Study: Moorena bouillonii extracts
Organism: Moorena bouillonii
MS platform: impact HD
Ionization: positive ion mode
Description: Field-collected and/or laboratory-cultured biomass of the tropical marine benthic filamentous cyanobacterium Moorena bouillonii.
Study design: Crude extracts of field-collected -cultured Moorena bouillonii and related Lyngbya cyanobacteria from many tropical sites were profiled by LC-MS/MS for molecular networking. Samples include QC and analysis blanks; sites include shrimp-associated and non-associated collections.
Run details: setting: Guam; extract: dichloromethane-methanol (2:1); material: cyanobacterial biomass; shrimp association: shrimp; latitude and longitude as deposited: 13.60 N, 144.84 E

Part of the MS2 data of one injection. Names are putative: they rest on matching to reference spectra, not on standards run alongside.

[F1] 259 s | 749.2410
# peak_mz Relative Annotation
434.2956 6
569.1509 7
571.1509 11
627.1613 19 C30H28FN2O12+
628.1653 8
629.1564 17
655.1566 8
669.2075 66 C33H34FN2O12+ loss of C2H8OS
670.2122 18
671.2087 56 C33H36FN2O10S+ loss of C2H6O3
672.2087 23
673.2178 6
687.1849 9 C32H35N2O13S+ loss of C3H7F
688.1894 6
689.1944 6
697.2048 11
698.2109 6
699.2061 12
705.2018 6 C34H38FO13S+ loss of CH4N2
707.1845 7
729.2296 77 C35H41N2O13S+ loss of HF
730.2309 38
731.2300 100 C35H40FN2O12S+ loss of H2O
732.2317 38
733.2363 9
747.2441 41
747.4272 5
749.2402 45 precursor
What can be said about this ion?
Level 4: C35H41FN2O13S | [M+H]+.

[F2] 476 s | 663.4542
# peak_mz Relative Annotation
363.1995 3
383.1323 14
439.1999 35
440.2002 8
495.2634 100
496.2676 38
551.2598 3
551.3278 64 C34H48O4P+
552.3288 36
553.3317 5
607.3903 45 C38H56O4P+ loss of C4H8
608.3954 22
609.3983 6
660.4705 3
661.3588 4
661.4382 3
663.4597 17 precursor
Identity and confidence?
Tris(2,4-di-tert-butylphenyl)phosphate, C42H63O4P, [M+H]+, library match (level 2). SMILES CC(C)(C)c1ccc(OP(=O)(Oc2ccc(C(C)(C)C)cc2C(C)(C)C)Oc2ccc(C(C)(C)C)cc2C(C)(C)C)c(C(C)(C)C)c1

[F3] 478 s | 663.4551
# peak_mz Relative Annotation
383.1336 10
439.1984 36
440.2078 6
495.2639 100
496.2638 35
497.2741 4
551.3269 64 C34H48O4P+
552.3306 23
553.3336 7
607.3918 43 C38H56O4P+ loss of C4H8
608.3981 12
609.3994 3
661.5375 2
663.4490 10 precursor
Best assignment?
[M+H]+, C42H63O4P, CC(C)(C)c1ccc(OP(=O)(Oc2ccc(C(C)(C)C)cc2C(C)(C)C)Oc2ccc(C(C)(C)C)cc2C(C)(C)C)c(C(C)(C)C)c1, Tris(2,4-di-tert-butylphenyl)phosphate [level 2]. Class: Organic phosphoric acids and derivatives.

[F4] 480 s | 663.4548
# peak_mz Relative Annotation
327.0704 3
383.1349 5
439.1962 33
440.2022 11
495.2631 100
496.2655 32
497.2702 5
551.3273 52 C34H48O4P+
552.3304 29
553.3303 3
607.3894 40 C38H56O4P+ loss of C4H8
608.3954 21
609.3987 3
663.4554 13 precursor
Annotation?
Putatively Tris(2,4-di-tert-butylphenyl)phosphate (C42H63O4P, [M+H]+): CC(C)(C)c1ccc(OP(=O)(Oc2ccc(C(C)(C)C)cc2C(C)(C)C)Oc2ccc(C(C)(C)C)cc2C(C)(C)C)c(C(C)(C)C)c1. Belongs to Organic phosphoric acids and derivatives.
